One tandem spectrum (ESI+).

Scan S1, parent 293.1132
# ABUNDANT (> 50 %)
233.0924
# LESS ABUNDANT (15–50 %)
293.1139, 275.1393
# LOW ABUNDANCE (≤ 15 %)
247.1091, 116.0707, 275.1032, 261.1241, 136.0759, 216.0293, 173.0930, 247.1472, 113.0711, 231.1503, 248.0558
Ion formula probably C14H17N2O5+. Retention 162 s.
Assigned peaks: 293.1139 C14H17N2O5+ precursor; 275.1032 C14H15N2O4+ loss of H2O; 233.0924 C12H13N2O3+ loss of C2H4O2; 136.0759 C8H10NO+ loss of C6H7NO4; 116.0707 C5H10NO2+ loss of C9H7NO3

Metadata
Source given for the study: Coral reef
Study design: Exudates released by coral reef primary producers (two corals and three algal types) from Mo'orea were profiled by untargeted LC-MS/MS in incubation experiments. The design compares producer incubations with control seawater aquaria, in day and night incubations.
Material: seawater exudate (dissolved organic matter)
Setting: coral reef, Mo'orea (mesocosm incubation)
Title: IIN - Coral Reef Metabolites Moorea
